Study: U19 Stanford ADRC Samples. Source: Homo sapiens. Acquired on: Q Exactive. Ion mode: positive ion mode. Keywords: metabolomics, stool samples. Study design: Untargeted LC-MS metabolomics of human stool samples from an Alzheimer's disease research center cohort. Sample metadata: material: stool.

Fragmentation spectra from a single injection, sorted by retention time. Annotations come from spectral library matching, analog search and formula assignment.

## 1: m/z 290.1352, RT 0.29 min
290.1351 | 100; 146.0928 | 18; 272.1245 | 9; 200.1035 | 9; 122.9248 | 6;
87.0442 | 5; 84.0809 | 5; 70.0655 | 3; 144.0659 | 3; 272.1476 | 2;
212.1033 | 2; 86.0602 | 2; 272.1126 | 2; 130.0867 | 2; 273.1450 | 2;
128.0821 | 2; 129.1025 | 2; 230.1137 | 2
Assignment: Composition C11H20N3O6+; not identified further. (p = 0.93)

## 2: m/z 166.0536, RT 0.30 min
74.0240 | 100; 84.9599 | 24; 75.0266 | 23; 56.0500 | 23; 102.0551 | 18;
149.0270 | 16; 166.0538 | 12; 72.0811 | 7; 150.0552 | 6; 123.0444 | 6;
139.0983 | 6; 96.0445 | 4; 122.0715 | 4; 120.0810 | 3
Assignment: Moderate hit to Methionine sulfoxide, CS(=O)CCC(N)C(=O)O; C5H11NO3S as [M+H]+. The formula is firmer than the structure.

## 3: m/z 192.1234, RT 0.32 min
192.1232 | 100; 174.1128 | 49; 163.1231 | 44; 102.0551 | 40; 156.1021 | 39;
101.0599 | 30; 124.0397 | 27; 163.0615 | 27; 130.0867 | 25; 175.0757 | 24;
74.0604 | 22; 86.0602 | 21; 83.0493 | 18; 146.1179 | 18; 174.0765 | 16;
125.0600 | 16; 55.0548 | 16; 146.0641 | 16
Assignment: Composition C8H18NO4+; not identified further. (p = 0.99)

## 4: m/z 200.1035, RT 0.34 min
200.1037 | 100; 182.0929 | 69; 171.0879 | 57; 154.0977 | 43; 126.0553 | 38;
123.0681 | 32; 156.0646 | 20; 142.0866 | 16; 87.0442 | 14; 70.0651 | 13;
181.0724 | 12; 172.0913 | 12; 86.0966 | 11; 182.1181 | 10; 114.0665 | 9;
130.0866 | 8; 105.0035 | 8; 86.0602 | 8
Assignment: Composition C8H14N3O3+; not identified further. (p = 0.94)

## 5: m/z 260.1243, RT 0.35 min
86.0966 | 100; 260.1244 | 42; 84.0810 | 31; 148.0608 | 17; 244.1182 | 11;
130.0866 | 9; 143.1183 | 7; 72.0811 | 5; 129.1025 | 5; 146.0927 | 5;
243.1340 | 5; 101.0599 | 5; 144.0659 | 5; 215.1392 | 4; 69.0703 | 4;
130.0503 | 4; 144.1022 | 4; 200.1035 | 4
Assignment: Likely formula C10H17N3O5 ([M+H]+, ion C10H18N3O5+). (p = 0.91)

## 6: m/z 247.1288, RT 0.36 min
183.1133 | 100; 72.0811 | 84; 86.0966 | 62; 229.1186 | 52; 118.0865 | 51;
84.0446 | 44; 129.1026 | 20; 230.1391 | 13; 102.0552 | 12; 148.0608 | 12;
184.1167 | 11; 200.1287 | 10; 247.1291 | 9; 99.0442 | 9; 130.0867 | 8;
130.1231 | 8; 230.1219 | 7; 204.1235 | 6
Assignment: Likely formula C10H18N2O5 ([M+H]+, ion C10H19N2O5+). Class: Carboxylic acids and derivatives. (p = 1.00).
Chance of each structure for C10H18N2O5 [M+H]+: 49% H-glu-val-oh, CC(C)C(NC(=O)C(N)CCC(=O)O)C(=O)O | 9% gamma-glutamylvaline, CC(C)C(NC(=O)CCC(N)C(=O)O)C(=O)O | 42% none of these

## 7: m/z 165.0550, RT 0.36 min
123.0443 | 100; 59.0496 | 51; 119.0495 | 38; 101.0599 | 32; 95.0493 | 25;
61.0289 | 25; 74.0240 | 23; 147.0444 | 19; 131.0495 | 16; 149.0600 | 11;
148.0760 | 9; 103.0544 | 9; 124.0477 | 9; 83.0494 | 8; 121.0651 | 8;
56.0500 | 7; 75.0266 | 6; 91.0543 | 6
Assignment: Composition C9H9O3+; not identified further. (p = 0.98)

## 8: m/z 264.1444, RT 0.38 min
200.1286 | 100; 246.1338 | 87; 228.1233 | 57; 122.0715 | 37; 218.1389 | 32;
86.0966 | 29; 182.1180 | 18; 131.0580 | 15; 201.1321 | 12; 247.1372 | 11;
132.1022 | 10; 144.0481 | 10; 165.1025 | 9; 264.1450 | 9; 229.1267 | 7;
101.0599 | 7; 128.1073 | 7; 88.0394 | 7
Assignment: Likely formula C11H21NO6 ([M+H]+, ion C11H22NO6+). Class: Carboxylic acids and derivatives. (p = 0.99).
Chance of each structure for C11H21NO6 [M+H]+: 19% CC(C)CC(NCC(=O)C(O)C(O)CO)C(=O)O | 6% CC(C)CC(NCC1(O)OCC(O)C1O)C(=O)O (in silico) | 75% none of these

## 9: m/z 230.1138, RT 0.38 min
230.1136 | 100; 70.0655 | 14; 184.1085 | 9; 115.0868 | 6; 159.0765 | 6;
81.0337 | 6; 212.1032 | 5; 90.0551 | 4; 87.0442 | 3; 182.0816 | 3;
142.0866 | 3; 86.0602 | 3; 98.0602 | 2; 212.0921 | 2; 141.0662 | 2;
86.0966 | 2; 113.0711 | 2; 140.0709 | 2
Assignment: Likely formula C9H15N3O4 ([M+H]+, ion C9H16N3O4+). (p = 0.73)

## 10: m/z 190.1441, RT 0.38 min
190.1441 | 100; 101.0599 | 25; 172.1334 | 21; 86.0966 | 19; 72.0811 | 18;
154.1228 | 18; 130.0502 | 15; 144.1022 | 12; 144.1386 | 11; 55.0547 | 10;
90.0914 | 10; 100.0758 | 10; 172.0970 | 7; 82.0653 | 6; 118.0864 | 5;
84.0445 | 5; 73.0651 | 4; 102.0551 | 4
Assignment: Likely formula C9H19NO3 ([M+H]+, ion C9H20NO3+). (p = 0.97).
Chance of each structure for C9H19NO3 [M+H]+: 8% CC(O)C(C)NCCCCC(=O)O (in silico) | 7% 5-(4-hydroxybutylamino)pentanoic acid, O=C(O)CCCCNCCCCO | 85% none of these

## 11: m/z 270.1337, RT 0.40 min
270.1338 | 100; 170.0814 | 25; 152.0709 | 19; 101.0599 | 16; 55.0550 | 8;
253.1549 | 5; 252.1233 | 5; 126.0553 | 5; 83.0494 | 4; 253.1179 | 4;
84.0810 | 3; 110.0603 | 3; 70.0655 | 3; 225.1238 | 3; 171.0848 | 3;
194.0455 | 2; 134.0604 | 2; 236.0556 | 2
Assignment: Composition C13H20NO5+; not identified further. This ion alone may not settle the call. (p = 0.95)

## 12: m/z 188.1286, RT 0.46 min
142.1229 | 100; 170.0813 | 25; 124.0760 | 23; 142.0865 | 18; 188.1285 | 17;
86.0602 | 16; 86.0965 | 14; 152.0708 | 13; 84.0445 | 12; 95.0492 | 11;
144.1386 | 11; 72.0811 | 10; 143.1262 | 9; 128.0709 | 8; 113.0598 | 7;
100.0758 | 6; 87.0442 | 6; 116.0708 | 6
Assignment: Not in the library, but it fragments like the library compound (CCC=CC(=O)NC(C(=O)O)C(C)C) offset by -12.0000 = -C. Likely C9H17NO3, observed as [M+H]+. Treat the relationship as a lead only.

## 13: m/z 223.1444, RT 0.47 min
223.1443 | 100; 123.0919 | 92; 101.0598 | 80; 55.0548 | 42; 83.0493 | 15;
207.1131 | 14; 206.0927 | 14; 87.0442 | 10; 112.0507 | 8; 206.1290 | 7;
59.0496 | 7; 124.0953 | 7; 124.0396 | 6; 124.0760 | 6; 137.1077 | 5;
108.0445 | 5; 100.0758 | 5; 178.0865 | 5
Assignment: Composition C12H19N2O2+; not identified further. (p = 0.96)

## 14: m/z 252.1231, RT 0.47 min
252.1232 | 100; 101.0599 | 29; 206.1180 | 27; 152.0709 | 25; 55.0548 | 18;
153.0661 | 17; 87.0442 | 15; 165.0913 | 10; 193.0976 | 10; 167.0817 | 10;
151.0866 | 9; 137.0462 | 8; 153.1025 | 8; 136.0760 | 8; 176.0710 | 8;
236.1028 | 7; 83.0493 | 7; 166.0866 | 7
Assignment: Composition C13H18NO4+; not identified further. (p = 0.98)

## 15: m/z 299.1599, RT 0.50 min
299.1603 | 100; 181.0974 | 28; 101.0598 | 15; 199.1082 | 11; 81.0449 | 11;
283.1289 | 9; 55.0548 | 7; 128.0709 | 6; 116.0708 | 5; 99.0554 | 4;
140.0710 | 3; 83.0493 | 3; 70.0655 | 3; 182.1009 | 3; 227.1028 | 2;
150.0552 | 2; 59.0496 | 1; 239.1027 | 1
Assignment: Tentative composition C14H23N2O5+. This ion alone may not settle the call. (p = 0.70)

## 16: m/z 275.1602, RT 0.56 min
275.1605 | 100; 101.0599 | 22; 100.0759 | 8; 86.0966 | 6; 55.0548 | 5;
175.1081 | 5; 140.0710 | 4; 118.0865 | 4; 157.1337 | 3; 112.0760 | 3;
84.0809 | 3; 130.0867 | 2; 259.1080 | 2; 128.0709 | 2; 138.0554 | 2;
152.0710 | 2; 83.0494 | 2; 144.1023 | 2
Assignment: Composition C12H23N2O5+; not identified further. (p = 0.99)

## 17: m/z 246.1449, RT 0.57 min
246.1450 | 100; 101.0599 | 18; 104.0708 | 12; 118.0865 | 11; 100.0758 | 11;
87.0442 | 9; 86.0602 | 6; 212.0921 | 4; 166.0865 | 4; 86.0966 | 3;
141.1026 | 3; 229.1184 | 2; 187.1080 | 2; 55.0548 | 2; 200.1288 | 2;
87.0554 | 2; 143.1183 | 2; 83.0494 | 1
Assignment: Likely formula C10H19N3O4 ([M+H]+, ion C10H20N3O4+). Class: Carboxylic acids and derivatives. (p = 0.98).
Chance of each structure for C10H19N3O4 [M+H]+: 6% Asparaginyl-Isoleucine, CCC(C)C(NC(=O)C(N)CC(N)=O)C(=O)O | 5% Asn-Leu, CC(C)CC(NC(=O)C(N)CC(N)=O)C(=O)O | 89% none of these

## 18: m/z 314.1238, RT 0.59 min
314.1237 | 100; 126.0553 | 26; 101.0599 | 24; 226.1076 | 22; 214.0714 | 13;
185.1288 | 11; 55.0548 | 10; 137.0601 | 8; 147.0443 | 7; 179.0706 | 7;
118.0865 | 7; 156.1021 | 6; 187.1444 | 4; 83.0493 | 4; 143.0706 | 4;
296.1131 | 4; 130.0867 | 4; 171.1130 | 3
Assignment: Composition C14H20NO7+; not identified further. (p = 0.99)

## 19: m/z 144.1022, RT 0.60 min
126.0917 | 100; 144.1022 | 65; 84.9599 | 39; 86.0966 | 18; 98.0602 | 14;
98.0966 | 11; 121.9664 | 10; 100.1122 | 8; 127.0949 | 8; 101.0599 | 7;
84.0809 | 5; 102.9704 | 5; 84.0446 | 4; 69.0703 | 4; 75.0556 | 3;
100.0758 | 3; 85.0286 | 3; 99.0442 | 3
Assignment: Composition C7H14NO2+; not identified further. (p = 0.97)

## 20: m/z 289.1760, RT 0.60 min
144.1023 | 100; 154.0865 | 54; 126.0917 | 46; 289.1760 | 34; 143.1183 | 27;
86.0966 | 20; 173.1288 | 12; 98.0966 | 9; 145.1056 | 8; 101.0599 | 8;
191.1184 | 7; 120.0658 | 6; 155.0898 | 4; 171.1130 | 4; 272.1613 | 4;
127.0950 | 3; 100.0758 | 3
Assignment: Likely formula C13H24N2O5 ([M+H]+, ion C13H25N2O5+). (p = 0.96)

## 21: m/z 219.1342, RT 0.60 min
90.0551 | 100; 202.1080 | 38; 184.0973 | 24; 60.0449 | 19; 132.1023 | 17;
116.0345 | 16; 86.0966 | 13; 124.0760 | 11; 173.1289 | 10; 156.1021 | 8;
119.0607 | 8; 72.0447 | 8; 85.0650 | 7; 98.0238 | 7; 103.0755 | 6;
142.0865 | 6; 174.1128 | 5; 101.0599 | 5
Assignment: Likely formula C9H18N2O4 ([M+H]+, ion C9H19N2O4+). (p = 0.96).
Chance of each structure for C9H18N2O4 [M+H]+: 47% Pantothenamide, CC(C)(CO)C(O)C(=O)NCCC(N)=O | 4% CC(C)(CN)C(O)C(=O)NCCC(=O)O | 49% none of these

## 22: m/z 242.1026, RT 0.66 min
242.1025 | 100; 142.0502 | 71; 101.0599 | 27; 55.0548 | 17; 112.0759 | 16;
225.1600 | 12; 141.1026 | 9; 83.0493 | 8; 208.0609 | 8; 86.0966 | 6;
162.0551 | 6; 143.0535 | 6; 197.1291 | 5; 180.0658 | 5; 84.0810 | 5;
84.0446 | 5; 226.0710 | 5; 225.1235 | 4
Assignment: Likely formula C11H15NO5 ([M+H]+, ion C11H16NO5+). (p = 0.70)

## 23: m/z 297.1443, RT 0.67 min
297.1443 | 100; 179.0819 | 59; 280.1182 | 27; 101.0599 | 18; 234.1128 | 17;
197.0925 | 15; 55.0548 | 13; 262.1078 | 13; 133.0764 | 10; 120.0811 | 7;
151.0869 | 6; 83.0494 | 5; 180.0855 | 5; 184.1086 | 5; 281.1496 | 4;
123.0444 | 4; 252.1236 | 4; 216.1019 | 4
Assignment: Tentative composition C14H21N2O5+. This ion alone may not settle the call. (p = 0.72)

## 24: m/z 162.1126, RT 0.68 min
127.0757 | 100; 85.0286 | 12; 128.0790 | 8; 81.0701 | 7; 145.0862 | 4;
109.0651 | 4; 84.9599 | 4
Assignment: Composition C7H16NO3+; not identified further. (p = 1.00)

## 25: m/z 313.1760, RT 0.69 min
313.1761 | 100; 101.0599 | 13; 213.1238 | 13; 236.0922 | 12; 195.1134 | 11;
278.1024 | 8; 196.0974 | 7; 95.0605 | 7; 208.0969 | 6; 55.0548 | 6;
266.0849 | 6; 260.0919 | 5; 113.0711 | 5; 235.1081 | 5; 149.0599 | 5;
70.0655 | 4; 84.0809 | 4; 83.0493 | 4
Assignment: Likely formula C15H24N2O5 ([M+H]+, ion C15H25N2O5+). (p = 0.73)

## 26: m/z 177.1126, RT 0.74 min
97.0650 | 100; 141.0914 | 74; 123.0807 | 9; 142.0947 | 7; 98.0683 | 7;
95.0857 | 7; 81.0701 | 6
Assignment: Likely formula C8H16O4 ([M+H]+, ion C8H17O4+). (p = 0.96).
Chance of each structure for C8H16O4 [M+H]+: 18% CC(O)C1(O)CCC(O)OC1C (in silico) | 4% 2,3-Dihydropyrenophorolic acid, CC(O)CCC(O)CCC(=O)O | 78% none of these

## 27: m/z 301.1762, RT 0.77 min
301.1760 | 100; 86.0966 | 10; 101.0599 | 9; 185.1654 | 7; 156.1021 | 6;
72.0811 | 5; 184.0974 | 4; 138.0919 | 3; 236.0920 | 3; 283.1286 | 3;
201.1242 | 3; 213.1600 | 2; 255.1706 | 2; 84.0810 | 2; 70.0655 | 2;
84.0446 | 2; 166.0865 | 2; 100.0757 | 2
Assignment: Composition C14H25N2O5+; not identified further. (p = 0.93)

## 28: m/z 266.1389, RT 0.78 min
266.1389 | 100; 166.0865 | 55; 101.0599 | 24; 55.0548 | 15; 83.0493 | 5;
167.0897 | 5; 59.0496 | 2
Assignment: Tentative composition C14H20NO4+. (p = 0.83)

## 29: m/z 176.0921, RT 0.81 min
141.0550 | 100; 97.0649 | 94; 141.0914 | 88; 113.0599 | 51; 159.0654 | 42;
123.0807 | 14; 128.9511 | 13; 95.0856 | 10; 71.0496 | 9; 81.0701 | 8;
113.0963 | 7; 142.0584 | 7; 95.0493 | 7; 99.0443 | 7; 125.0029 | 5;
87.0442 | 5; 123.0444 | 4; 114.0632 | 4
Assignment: Composition C7H14NO4+; not identified further. (p = 1.00)
